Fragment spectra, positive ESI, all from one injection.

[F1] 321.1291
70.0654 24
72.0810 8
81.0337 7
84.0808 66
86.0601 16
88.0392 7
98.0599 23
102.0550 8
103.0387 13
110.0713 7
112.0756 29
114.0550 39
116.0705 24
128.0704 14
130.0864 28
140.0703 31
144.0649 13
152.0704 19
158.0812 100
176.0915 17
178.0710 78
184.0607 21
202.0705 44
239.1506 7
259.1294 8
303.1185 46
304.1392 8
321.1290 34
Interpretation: Fragment formulas: 303.1185 C12H19N2O7+, 202.0705 C8H12NO5+, 178.0710 C6H12NO5+, 158.0812 C7H12NO3+, 114.0550 C5H8NO2+, 84.0808 C5H10N+. Ion C12H21N2O8+, likely [M+H]+ of C12H20N2O8; structure open. RT = 0.3 min.
Chance of each structure for C12H20N2O8 [M+H]+: Mugineic acid, O=C(O)C(O)CCNC(C(=O)O)C(O)CN1CCC1C(=O)O, p=41% | 3-epi-3-hydroxy-2'-deoxymugineic acid, O=C(O)C(O)CCNC(CCN1CC(O)C1C(=O)O)C(=O)O, p=14% | something else, p=45%

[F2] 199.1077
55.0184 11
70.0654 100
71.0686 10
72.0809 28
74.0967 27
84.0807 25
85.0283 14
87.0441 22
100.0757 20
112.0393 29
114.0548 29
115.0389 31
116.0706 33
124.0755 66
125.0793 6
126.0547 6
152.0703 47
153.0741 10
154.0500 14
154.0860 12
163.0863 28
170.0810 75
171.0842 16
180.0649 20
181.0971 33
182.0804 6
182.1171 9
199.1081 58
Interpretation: Main product ions: 181.0971 C9H13N2O2+, 170.0810 C8H12NO3+, 152.0703 C8H10NO2+, 124.0755 C7H10NO+, 116.0706 C5H10NO2+, 70.0654 C4H8N+. The ion is C9H15N2O3+. RT = 0.4 min

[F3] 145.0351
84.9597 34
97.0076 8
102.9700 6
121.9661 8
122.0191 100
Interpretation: Not annotated. RT = 1.2 min

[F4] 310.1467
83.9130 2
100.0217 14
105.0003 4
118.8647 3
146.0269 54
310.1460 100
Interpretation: Fragments: 146.0269 C5H8NO2S+, 105.0003 C3H5O2S+, 100.0217 C4H6NS+. Ion C16H24NO3S+, likely [M+H]+ of C16H23NO3S; structure open. Class: Carboxylic acids and derivatives. RT = 1.9 min.
Chance of each structure for C16H23NO3S [M+H]+: CCC(C)(C)c1ccc(OCC2NC(C(=O)O)CS2)cc1, p=16% | Cc1ccc(C(C)(C)C)c(OCC2NC(C(=O)O)CS2)c1, p=4% | something else, p=80%

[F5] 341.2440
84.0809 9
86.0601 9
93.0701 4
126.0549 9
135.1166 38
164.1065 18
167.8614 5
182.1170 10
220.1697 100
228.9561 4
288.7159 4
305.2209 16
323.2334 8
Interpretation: Fragment formulas: 305.2209 C18H29N2O2+, 220.1697 C14H22NO+, 164.1065 C10H14NO+, 135.1166 C10H15+. The ion is C18H33N2O4+. RT = 2.2 min

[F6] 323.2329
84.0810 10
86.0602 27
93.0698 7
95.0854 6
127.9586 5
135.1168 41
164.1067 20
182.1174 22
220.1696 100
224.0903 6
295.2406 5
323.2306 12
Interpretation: The ion is C18H31N2O3+. This ion alone may not settle the call. RT = 2.2 min

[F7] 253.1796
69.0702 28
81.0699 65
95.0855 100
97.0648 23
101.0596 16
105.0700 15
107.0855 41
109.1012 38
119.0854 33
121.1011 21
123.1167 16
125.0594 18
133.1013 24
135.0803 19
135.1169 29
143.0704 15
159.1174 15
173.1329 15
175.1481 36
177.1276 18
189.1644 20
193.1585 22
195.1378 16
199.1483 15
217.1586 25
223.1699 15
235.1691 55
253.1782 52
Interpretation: C15H24O3, [M+H]+: 7-methylidene-10-oxo-4-propan-2-ylundec-5-enoic acid or an isomer (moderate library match). C=C(C=CC(CCC(=O)O)C(C)C)CCC(C)=O Could also be Walleminone (C=C1CC(O)C(O)C(C)C(=O)CC2C1CC2(C)C). RT = 2.6 min

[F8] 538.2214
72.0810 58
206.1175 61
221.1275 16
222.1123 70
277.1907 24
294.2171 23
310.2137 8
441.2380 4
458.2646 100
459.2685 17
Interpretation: Fragment formulas: 458.2646 C25H36N3O5+, 222.1123 C12H16NO3+, 206.1175 C12H16NO2+, 72.0810 C4H10N+. Ion C25H36N3O8S+, likely [M+H]+ of C25H35N3O8S; structure open. RT = 2.6 min

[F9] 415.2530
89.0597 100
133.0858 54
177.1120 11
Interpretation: Main product ions: 177.1120 C8H17O4+, 133.0858 C6H13O3+, 89.0597 C4H9O2+. [M+H]+ of C18H38O10: Nonaethylene glycol, OCCOCCOCCOCCOCCOCCOCCOCCOCCO. RT = 2.6 min.
Chance of each structure for C18H38O10 [M+H]+: Nonaethylene glycol, OCCOCCOCCOCCOCCOCCOCCOCCOCCO, p=92% | something else, p=8%

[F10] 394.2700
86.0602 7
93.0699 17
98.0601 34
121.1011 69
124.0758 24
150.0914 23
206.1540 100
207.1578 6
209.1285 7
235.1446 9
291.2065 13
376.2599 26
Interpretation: Peaks explained: 376.2599 C21H34N3O3+, 206.1540 C13H20NO+, 121.1011 C9H13+, 98.0601 C5H8NO+. Tentative composition C21H36N3O4+. RT = 2.8 min

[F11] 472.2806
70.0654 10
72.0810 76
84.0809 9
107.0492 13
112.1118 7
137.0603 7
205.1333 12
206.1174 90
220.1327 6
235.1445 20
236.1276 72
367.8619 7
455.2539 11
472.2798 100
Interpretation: Fragments: 236.1276 C13H18NO3+, 235.1445 C13H19N2O2+, 206.1174 C12H16NO2+, 205.1333 C12H17N2O+, 107.0492 C7H7O+, 72.0810 C4H10N+. Ion C26H38N3O5+, likely [M+H]+ of C26H37N3O5; structure open. Class: Phenols. RT = 2.9 min.
Chance of each structure for C26H37N3O5 [M+H]+: COc1cc(CCC(=O)NCCCN(CCCCN)C(=O)CCc2ccc(O)cc2)ccc1O (in silico), p=12% | COc1cc(CCC(=O)N(CCCCN)CCCNC(=O)CCc2ccc(O)cc2)ccc1O (in silico), p=5% | something else, p=83%

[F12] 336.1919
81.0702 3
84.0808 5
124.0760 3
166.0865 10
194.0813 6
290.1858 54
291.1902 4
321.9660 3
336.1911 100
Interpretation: Fragments: 290.1858 C16H24N3O2+, 166.0865 C9H12NO2+. Formula C17H25N3O4 ([M+H]+), rings plus double bonds: 7. No structure assigned. RT = 2.9 min

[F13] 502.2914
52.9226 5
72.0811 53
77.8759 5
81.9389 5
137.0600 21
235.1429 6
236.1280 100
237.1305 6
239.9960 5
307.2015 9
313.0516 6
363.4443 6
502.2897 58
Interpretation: Peaks explained: 236.1280 C13H18NO3+, 72.0811 C4H10N+. Ion C27H40N3O6+, likely [M+H]+ of C27H39N3O6; structure open. RT = 2.9 min.
Chance of each structure for C27H39N3O6 [M+H]+: COc1cc(CCC(=O)NCCCCNCCCNC(=O)CCc2ccc(O)c(OC)c2)ccc1O (in silico), p=16% | COc1ccc(CCC(=O)NCCCCNCCCNC(=O)CCc2ccc(OC)c(O)c2)cc1O (in silico), p=3% | something else, p=81%

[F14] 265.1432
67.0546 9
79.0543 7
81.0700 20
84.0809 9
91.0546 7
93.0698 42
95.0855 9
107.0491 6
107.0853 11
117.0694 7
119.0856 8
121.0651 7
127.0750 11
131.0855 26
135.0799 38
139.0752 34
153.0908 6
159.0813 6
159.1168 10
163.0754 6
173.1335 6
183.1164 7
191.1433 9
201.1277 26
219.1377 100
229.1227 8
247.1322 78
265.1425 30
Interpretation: Fragment formulas: 247.1322 C15H19O3+, 219.1377 C14H19O2+, 201.1277 C14H17O+, 135.0799 C9H11O+, 131.0855 C10H11+, 93.0698 C7H9+. Level 3: related to the [M+H]+ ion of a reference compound, CC(C(=O)O)=C1CCC2(C)CCC(O)C(C)C2C1=O, with -H2 (-2.0157 Da). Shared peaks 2, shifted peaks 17. Ion C15H21O4+, neutral C15H20O4. The link is tentative. RT = 3.3 min

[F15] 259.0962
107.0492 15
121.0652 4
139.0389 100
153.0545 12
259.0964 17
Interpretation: Peaks explained: 139.0389 C7H7O3+, 107.0492 C7H7O+. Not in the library, but it fragments like Afzelechin (Oc1ccc(C2Oc3cc(O)cc(O)c3CC2O)cc1) offset by -15.9949 = -O. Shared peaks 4, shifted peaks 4. Formula C15H14O4, [M+H]+. The scaffold is a hypothesis. RT = 3.5 min

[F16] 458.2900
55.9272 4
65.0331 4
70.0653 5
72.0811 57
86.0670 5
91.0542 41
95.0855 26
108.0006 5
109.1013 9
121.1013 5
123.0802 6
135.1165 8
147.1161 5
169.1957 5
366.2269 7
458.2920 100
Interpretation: Assigned ions: 95.0855 C7H11+, 91.0542 C7H7+, 72.0811 C4H10N+. Tentative composition C27H40NO5+. RT = 4.0 min

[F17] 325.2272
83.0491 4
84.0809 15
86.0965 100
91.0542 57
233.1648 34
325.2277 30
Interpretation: Main product ions: 233.1648 C14H21N2O+, 91.0542 C7H7+, 86.0965 C5H12N+. Putatively Denatonium (C21H29N2O, [M]+): CC[N+](CC)(CC(=O)Nc1c(C)cccc1C)Cc1ccccc1 Stereochemistry is not determined. RT = 4.0 min

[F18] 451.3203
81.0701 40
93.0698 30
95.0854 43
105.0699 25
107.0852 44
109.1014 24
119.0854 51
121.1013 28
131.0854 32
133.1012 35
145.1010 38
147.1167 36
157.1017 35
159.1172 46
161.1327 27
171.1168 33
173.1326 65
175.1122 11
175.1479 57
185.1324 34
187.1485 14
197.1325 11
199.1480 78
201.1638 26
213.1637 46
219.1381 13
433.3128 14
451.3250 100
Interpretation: Fragments: 199.1480 C15H19+, 175.1479 C13H19+, 173.1326 C13H17+, 119.0854 C9H11+. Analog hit: Betulonic acid | C=C(C)C1CCC2(C(=O)O)CCC3(C)C(CCC4C5(C)CCC(=O)C(C)(C)C5CCC43C)C12 | [M+H]+ | delta -4.0313 | -H4. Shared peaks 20, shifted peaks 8. Likely C30H42O3, observed as [M+H]+. Treat the relationship as a lead only. RT = 4.5 min

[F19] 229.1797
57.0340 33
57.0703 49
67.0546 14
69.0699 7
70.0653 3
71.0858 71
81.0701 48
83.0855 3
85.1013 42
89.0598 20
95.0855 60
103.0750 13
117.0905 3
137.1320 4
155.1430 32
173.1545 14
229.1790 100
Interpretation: Main product ions: 95.0855 C7H11+, 71.0858 C5H11+. [M+H-H2O]+ of MG 10:0, C13H26O4. RT = 4.6 min

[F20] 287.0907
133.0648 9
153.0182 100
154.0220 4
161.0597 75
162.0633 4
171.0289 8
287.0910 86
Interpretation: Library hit: isosakuranetin; C16H14O5; [M+H]+; COc1ccc(C2CC(=O)c3c(O)cc(O)cc3O2)cc1. Stereochemistry is not determined. RT = 5.0 min

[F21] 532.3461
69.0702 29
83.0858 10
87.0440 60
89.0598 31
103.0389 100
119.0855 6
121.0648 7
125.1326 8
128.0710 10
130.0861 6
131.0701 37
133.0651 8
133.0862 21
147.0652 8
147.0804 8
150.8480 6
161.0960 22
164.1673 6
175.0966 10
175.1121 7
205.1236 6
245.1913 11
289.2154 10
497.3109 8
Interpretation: Main product ions: 161.0960 C11H13O+, 131.0701 C6H11O3+, 103.0389 C4H7O3+, 89.0598 C4H9O2+, 87.0440 C4H7O2+, 69.0702 C5H9+. Ion C27H50NO9+, likely [M+NH4]+ of C27H46O9; structure open. RT = 5.2 min

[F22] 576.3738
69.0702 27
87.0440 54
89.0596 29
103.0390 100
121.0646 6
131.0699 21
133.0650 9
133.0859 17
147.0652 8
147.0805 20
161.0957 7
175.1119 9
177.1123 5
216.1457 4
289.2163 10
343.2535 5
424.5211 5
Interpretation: Assigned ions: 103.0390 C4H7O3+, 89.0596 C4H9O2+, 87.0440 C4H7O2+. Ion C29H54NO10+, likely [M+NH4]+ of C29H50O10; structure open. RT = 5.2 min

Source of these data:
Organism: Mus musculus
MS platform: Q Exactive
This injection: extract: methanol-water (1:1); strain: C57BL/6N; material: stool; treatment: MV; time: surgery; sleep: sleep deprivation; latitude and longitude as deposited: 42.06 N, 87.67 W; method: C18 reverse phase, positive mode, Q Exactive
Data set: ONR Primary - Stool
Keywords: sleep, GNPS, ONR, Stool, Metabolomics
MassIVE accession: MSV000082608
